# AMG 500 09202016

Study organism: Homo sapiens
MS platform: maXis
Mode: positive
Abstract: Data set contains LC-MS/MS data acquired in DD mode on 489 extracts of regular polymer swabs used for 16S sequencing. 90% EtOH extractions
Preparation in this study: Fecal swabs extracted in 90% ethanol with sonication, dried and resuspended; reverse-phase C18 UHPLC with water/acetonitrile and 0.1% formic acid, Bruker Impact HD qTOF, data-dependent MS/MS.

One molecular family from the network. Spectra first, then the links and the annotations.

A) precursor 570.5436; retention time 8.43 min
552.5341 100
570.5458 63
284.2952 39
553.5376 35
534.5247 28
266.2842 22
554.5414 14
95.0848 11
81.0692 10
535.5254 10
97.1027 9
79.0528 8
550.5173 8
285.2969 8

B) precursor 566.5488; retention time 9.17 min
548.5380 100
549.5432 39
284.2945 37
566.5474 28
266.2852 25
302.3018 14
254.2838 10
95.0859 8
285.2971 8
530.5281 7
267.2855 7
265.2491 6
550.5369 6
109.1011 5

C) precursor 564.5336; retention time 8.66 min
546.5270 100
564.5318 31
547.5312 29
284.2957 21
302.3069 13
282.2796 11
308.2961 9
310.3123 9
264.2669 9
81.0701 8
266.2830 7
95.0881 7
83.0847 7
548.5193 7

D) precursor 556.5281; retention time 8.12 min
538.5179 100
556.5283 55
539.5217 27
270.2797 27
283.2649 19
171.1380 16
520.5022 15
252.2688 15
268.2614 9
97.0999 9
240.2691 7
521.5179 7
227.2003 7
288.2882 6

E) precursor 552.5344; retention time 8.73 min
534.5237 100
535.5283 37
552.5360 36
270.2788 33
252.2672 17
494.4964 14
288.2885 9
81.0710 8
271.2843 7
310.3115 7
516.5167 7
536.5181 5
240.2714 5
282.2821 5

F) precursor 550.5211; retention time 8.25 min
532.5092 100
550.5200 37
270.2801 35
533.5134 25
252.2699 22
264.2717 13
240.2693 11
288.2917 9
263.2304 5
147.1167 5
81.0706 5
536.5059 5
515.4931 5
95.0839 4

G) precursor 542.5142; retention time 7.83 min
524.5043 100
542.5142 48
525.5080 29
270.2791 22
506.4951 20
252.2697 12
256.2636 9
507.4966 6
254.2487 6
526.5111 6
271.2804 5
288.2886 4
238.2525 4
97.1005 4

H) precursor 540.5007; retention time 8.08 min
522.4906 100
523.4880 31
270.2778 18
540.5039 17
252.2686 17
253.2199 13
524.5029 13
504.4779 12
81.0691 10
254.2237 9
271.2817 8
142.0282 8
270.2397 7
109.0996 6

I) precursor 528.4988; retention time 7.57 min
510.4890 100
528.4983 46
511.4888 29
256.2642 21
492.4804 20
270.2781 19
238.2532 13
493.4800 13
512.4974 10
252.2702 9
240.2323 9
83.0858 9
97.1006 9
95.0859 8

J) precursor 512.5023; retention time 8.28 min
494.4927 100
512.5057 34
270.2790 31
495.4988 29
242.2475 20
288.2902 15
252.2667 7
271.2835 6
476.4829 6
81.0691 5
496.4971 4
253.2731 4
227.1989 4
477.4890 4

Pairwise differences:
G vs J: delta m/z 30.0119, +CH2O
E vs J: delta m/z 40.0320, +C3H4
F vs J: delta m/z 38.0187, +C3H2
I vs J: delta m/z 15.9965, +O
D vs G: delta m/z 14.0139, +CH2
A vs G: delta m/z 28.0294, +C2H4
G vs H: delta m/z 2.0135, +H2
B vs E: delta m/z 14.0145, +CH2
C vs F: delta m/z 14.0125, +CH2

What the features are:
J: Likely formula C32H65NO3 ([M+H]+, ion C32H66NO3+). Class: Sphingolipids.
G: Likely formula C33H67NO4 ([M+H]+, ion C33H68NO4+).
E: Likely formula C35H69NO3 ([M+H]+, ion C35H70NO3+). Class: Sphingolipids.
F: Likely formula C35H67NO3 ([M+H]+, ion C35H68NO3+). Class: Sphingolipids.
I: Likely formula C32H65NO4 ([M+H]+, ion C32H66NO4+). Class: Sphingolipids.
D: Likely formula C34H69NO4 ([M+H]+, ion C34H70NO4+). Confidence 0.96.
A: [M+H]+ of Cer 35:0;O3, C35H71NO4. Confidence 0.95.
H: Ion formula C33H66NO4+; adduct and structure open. Class: Sphingolipids.
B: Likely formula C36H71NO3 ([M+H]+, ion C36H72NO3+). Class: Sphingolipids.
C: Likely formula C36H69NO3 ([M+H]+, ion C36H70NO3+). Confidence 0.94.
